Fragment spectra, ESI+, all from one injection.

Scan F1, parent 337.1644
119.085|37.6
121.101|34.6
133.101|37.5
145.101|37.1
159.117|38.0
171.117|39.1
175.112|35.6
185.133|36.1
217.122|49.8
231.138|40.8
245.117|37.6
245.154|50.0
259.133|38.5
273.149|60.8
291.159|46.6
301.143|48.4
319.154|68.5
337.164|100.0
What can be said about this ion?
No confident match or formula. Retention time: 6.8 min.

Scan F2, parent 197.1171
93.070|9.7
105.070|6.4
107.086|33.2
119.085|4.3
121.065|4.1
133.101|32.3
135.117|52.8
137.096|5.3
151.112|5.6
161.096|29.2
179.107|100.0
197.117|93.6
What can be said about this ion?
Loliolide, C11H16O3, [M+H]+, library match (level 2). SMILES C1C(O)CC2(C)OC(=O)C=C2C1(C)C. Retention time: 4.9 min.
Peaks: 93.070 = C7H9+ (C4H8O3 lost) | 105.070 = C8H9+ (C3H8O3 lost) | 107.086 = C8H11+ (C3H6O3 lost) | 119.085 = C9H11+ (C2H6O3 lost) | 121.065 = C8H9O+ (C3H8O2 lost) | 133.101 = C10H13+ (CH2O2 + H2O lost) | 135.117 = C10H15+ (CH2O3 lost) | 137.096 = C9H13O+ (C2H4O2 lost) | 151.112 = C10H15O+ (CH2O2 lost) | 161.096 = C11H13O+ (2 H2O lost) | 179.107 = C11H15O2+ (H2O lost) | 197.117 = precursor

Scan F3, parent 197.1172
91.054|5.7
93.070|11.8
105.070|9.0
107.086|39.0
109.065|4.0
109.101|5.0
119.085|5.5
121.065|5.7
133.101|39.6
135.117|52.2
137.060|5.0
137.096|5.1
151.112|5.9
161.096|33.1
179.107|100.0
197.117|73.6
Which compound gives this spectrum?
[M+H]+, C11H16O3, CC1(C)CC(O)CC2(C)OC(=O)C=C12, Loliolide [level 2]. Retention time: 4.5 min.
Peaks: 91.054 = C7H7+ (C4H10O3 lost) | 93.070 = C7H9+ (C4H8O3 lost) | 105.070 = C8H9+ (C3H8O3 lost) | 107.086 = C8H11+ (C3H6O3 lost) | 109.065 = C7H9O+ (C4H8O2 lost) | 109.101 = C8H13+ (C3H4O3 lost) | 119.085 = C9H11+ (C2H6O3 lost) | 121.065 = C8H9O+ (C3H8O2 lost) | 133.101 = C10H13+ (CH2O2 + H2O lost) | 135.117 = C10H15+ (CH2O3 lost) | 137.060 = C8H9O2+ (C3H8O lost) | 137.096 = C9H13O+ (C2H4O2 lost) | 151.112 = C10H15O+ (CH2O2 lost) | 161.096 = C11H13O+ (2 H2O lost) | 179.107 = C11H15O2+ (H2O lost) | 197.117 = precursor

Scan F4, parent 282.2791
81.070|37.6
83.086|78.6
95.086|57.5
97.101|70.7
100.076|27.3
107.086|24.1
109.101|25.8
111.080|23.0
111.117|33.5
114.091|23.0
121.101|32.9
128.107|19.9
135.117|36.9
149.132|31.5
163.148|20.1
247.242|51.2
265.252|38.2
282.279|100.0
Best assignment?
C18H35NO, seen as [M+H]+: FA 18:1 amide. Retention time: 11.7 min.
Peaks: 81.070 = C6H9+ | 83.086 = C6H11+ (C12H25NO lost) | 95.086 = C7H11+ (C11H25NO lost) | 97.101 = C7H13+ (C11H23NO lost) | 100.076 = C5H10NO+ (C13H26 lost) | 107.086 = C8H11+ (C10H25NO lost) | 109.101 = C8H13+ (C10H23NO lost) | 111.080 = C7H11O+ (C11H25N lost) | 111.117 = C8H15+ (C10H21NO lost) | 114.091 = C6H12NO+ (C12H24 lost) | 121.101 = C9H13+ (C9H23NO lost) | 128.107 = C7H14NO+ (C11H22 lost) | 135.117 = C10H15+ (C8H21NO lost) | 149.132 = C11H17+ (C7H19NO lost) | 247.242 = C18H31+ (H2O + NH3 lost) | 265.252 = C18H33O+ (NH3 lost) | 282.279 = precursor

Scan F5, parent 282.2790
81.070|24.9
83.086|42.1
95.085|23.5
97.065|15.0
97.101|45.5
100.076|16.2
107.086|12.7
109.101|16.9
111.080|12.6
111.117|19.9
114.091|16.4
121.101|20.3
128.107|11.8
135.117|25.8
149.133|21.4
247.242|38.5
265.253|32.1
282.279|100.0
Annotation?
Lipid FA 18:1 amide (C18H35NO, [M+H]+), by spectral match. Retention time: 11.3 min.
Peaks: 81.070 = C6H9+ | 83.086 = C6H11+ (C12H25NO lost) | 95.085 = C7H11+ (C11H25NO lost) | 97.065 = C6H9O+ (C12H27N lost) | 97.101 = C7H13+ (C11H23NO lost) | 100.076 = C5H10NO+ (C13H26 lost) | 107.086 = C8H11+ (C10H25NO lost) | 109.101 = C8H13+ (C10H23NO lost) | 111.080 = C7H11O+ (C11H25N lost) | 111.117 = C8H15+ (C10H21NO lost) | 114.091 = C6H12NO+ (C12H24 lost) | 121.101 = C9H13+ (C9H23NO lost) | 128.107 = C7H14NO+ (C11H22 lost) | 135.117 = C10H15+ (C8H21NO lost) | 149.133 = C11H17+ (C7H19NO lost) | 247.242 = C18H31+ (H2O + NH3 lost) | 265.253 = C18H33O+ (NH3 lost) | 282.279 = precursor

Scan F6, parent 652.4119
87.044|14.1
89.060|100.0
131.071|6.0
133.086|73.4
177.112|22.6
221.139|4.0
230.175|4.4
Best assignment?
Formula C28H58O15, ion [M+NH4]+. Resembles HO-PEG14-OH (OCCOCCOCCOCCOCCOCCOCCOCCOCCOCCOCCOCCOCCOCCO) but not peak for peak; possibly an isomer. Retention time: 4.7 min.
Peaks: 87.044 = C4H7O2+ | 89.060 = C4H9O2+ | 131.071 = C6H11O3+ | 133.086 = C6H13O3+ | 177.112 = C8H17O4+ | 221.139 = C10H21O5+

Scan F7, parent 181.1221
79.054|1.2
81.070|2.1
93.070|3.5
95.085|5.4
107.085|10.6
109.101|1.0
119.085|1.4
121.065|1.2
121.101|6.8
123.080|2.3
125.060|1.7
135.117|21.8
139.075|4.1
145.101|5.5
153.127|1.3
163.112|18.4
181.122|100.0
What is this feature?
[M+H]+, C11H16O2, CC1(C)CCCC2(C)OC(=O)C=C12, Dihydroactinidiolide [level 2]. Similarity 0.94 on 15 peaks. Retention time: 7.8 min.
Peaks: 81.070 = C6H9+ (C5H8O2 lost) | 93.070 = C7H9+ (C4H8O2 lost) | 95.085 = C7H11+ (C4H6O2 lost) | 107.085 = C8H11+ (C3H6O2 lost) | 109.101 = C8H13+ (C3H4O2 lost) | 119.085 = C9H11+ (C2H6O2 lost) | 121.101 = C9H13+ (C2H4O2 lost) | 123.080 = C8H11O+ (C3H6O lost) | 125.060 = C7H9O2+ (C4H8 lost) | 135.117 = C10H15+ (CH2O2 lost) | 139.075 = C8H11O2+ (C3H6 lost) | 145.101 = C11H13+ (2 H2O lost) | 153.127 = C10H17O+ (CO lost) | 163.112 = C11H15O+ (H2O lost) | 181.122 = precursor

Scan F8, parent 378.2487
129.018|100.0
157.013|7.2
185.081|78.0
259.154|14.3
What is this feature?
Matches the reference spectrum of Tributyl citrate. Formula C18H32O7, ion [M+NH4]+, structure CCCCOC(=O)CC(O)(CC(=O)OCCCC)C(=O)OCCCC. Retention time: 10.6 min.
Peaks: 129.018 = C5H5O4+ | 157.013 = C6H5O5+ | 185.081 = C9H13O4+ (C9H23NO3 lost) | 259.154 = C13H23O5+ (C5H13NO2 lost)

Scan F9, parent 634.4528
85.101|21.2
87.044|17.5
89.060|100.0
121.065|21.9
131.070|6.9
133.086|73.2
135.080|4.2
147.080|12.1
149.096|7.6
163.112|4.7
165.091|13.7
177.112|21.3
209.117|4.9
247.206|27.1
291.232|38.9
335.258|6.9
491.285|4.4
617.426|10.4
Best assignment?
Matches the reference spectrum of Nonoxynol-9. Formula C33H60O10, ion [M+NH4]+, structure C(COCCOCCOCCOCCOCCOCCOCCOc1ccc(CCCCCCCCC)cc1)OCCO. Retention time: 10.7 min.
Peaks: 85.101 = C6H13+ (*CCCCCC) | 87.044 = C4H7O2+ | 89.060 = C4H9O2+ (*CCOCCO) | 121.065 = C8H9O+ | 131.070 = C6H11O3+ | 133.086 = C6H13O3+ (*CCOCCOCCO) | 135.080 = C9H11O+ | 147.080 = C10H11O+ | 149.096 = C10H13O+ | 163.112 = C11H15O+ | 165.091 = C10H13O2+ | 177.112 = C8H17O4+ (*CCOCCOCCOCCO) | 209.117 = C12H17O3+ | 247.206 = C17H27O+ (*CCOc1ccc(CCCCCCCCC)cc1) | 291.232 = C19H31O2+ (*CCOCCOc1ccc(CCCCCCCCC)cc1) | 335.258 = C21H35O3+ (*CCOCCOCCOc1ccc(CCCCCCCCC)cc1) | 491.285 = C24H43O10+ (*c1ccc(OCCOCCOCCOCCOCCOCCOCCOCCOCCO)cc1) | 617.426 = C33H61O10+ (NH3 lost)

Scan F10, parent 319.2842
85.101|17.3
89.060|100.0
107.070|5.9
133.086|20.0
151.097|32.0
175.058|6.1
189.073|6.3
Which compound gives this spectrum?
[M+H]+ of C18H38O4. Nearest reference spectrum Triethylene Glycol Monododecyl Ether, CCCCCCCCCCCCOCCOCCOCCO; the fit is partial, so an isomer is as likely. Chain isomers are possible. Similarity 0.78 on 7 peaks. Retention time: 10.9 min.
Peaks: 85.101 = C6H13+ | 107.070 = C4H11O3+ | 151.097 = C6H15O4+ (C12H24 lost)

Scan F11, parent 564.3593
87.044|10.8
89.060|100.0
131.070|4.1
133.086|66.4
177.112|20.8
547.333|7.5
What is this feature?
Putatively dodecaethylene glycol (C24H50O13, [M+NH4]+): OCCOCCOCCOCCOCCOCCOCCOCCOCCOCCOCCOCCO. Retention time: 4.4 min.
Peaks: 87.044 = C4H7O2+ | 89.060 = C4H9O2+ (*CCOCCO) | 131.070 = C6H11O3+ | 133.086 = C6H13O3+ (*CCOCCOCCO) | 177.112 = C8H17O4+ (*CCOCCOCCOCCO) | 547.333 = C24H51O13+ (NH3 lost)

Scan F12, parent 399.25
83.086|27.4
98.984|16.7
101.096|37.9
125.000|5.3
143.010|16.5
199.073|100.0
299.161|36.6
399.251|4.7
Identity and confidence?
C18H39O7P, seen as [M+H]+. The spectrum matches Tri(butoxyethyl)phosphate, CCCCOCCOP(=O)(OCCOCCCC)OCCOCCCC (MSI level 2). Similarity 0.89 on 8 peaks. Retention time: 10.4 min.
Peaks: 83.086 = C6H11+ | 98.984 = H4O4P+ | 101.096 = C6H13O+ (*CCOCCCC) | 125.000 = C2H6O4P+ | 143.010 = C2H8O5P+ | 199.073 = C6H16O5P+ | 299.161 = C12H28O6P+ (*OP(=O)(OCCOCCCC)OCCOCCCC) | 399.251 = precursor

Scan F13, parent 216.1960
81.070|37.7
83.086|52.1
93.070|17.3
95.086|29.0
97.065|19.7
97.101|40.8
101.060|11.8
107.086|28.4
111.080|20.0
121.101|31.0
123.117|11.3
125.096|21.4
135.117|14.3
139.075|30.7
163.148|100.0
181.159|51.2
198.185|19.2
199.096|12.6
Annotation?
C12H22O2, [M+NH4]+: 5-Dodecanolide or an isomer (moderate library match). CCCCCCCC1CCCC(=O)O1. Retention time: 6.8 min.
Peaks: 81.070 = C6H9+ (C6H17NO2 lost) | 83.086 = C6H11+ (C6H15NO2 lost) | 93.070 = C7H9+ (C5H17NO2 lost) | 95.086 = C7H11+ (C5H15NO2 lost) | 97.065 = C6H9O+ (C6H17NO lost) | 97.101 = C7H13+ (C5H13NO2 lost) | 107.086 = C8H11+ (C4H15NO2 lost) | 111.080 = C7H11O+ (C5H15NO lost) | 121.101 = C9H13+ (C3H13NO2 lost) | 123.117 = C9H15+ (C3H11NO2 lost) | 135.117 = C10H15+ (C2H11NO2 lost) | 163.148 = C12H19+ (2 H2O + NH3 lost) | 181.159 = C12H21O+ (H2O + NH3 lost) | 198.185 = C12H24NO+ (H2O lost)

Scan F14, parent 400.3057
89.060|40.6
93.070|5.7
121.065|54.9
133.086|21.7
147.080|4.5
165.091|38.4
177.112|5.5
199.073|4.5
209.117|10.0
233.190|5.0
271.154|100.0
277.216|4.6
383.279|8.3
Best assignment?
Tentative: misoprostol (C22H38O5, [M+NH4]+), CCCCC(C)(O)CC=CC1C(O)CC(=O)C1CCCCCCC(=O)OC, or a close isomer. The spectrum does not separate it from Unoprostone (CCCCCCCC(=O)CCC1C(O)CC(O)C1CC=CCCCC(=O)O). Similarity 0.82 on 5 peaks. Retention time: 10.4 min.
Peaks: 121.065 = C8H9O+ | 165.091 = C10H13O2+ | 271.154 = C14H23O5+ (C8H19N lost)

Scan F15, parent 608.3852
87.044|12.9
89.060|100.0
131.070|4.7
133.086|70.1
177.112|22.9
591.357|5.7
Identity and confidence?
Level 3: C26H54O14 | [M+NH4]+ | HO-PEG13-OH or isomer | OCCOCCOCCOCCOCCOCCOCCOCCOCCOCCOCCOCCOCCO. Retention time: 4.6 min.
Peaks: 87.044 = C4H7O2+ | 89.060 = C4H9O2+ | 133.086 = C6H13O3+ | 177.112 = C8H17O4+

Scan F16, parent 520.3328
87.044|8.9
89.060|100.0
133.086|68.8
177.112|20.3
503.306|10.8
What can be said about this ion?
Level 2: undecaethylene glycol | C22H46O12 | [M+NH4]+ | OCCOCCOCCOCCOCCOCCOCCOCCOCCOCCOCCO. Retention time: 4.3 min.
Peaks: 87.044 = C4H7O2+ | 89.060 = C4H9O2+ (*CCOCCO) | 133.086 = C6H13O3+ (*CCOCCOCCO) | 177.112 = C8H17O4+ (*CCOCCOCCOCCO) | 503.306 = C22H47O12+ (NH3 lost)

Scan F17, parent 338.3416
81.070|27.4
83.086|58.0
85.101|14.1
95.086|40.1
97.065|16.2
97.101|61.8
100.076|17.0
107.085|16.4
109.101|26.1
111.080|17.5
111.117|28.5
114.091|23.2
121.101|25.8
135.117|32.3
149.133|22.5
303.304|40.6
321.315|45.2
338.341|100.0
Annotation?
Lipid FA 22:1 amide (C22H43NO, [M+H]+), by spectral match. Retention time: 12.4 min.
Peaks: 81.070 = C6H9+ | 83.086 = C6H11+ | 85.101 = C6H13+ | 95.086 = C7H11+ | 97.065 = C6H9O+ | 97.101 = C7H13+ | 100.076 = C5H10NO+ | 107.085 = C8H11+ | 109.101 = C8H13+ | 111.080 = C7H11O+ | 111.117 = C8H15+ | 114.091 = C6H12NO+ | 121.101 = C9H13+ | 135.117 = C10H15+ | 149.133 = C11H17+ (C11H27NO lost) | 303.304 = C22H39+ (H2O + NH3 lost) | 321.315 = C22H41O+ (NH3 lost) | 338.341 = precursor

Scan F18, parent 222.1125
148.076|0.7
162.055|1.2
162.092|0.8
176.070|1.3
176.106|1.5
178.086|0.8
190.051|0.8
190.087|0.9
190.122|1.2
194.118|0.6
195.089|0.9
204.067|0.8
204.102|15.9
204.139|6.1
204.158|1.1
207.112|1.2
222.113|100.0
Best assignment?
No confident match or formula. Retention time: 4.4 min.

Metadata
Source given for the study: environmental samples
Instrument: Q Exactive
Preparation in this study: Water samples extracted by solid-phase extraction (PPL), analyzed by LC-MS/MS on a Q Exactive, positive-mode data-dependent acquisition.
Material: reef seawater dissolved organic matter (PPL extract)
Extract: solid-phase extraction (PPL)
Setting: coral reef, Moorea
Project: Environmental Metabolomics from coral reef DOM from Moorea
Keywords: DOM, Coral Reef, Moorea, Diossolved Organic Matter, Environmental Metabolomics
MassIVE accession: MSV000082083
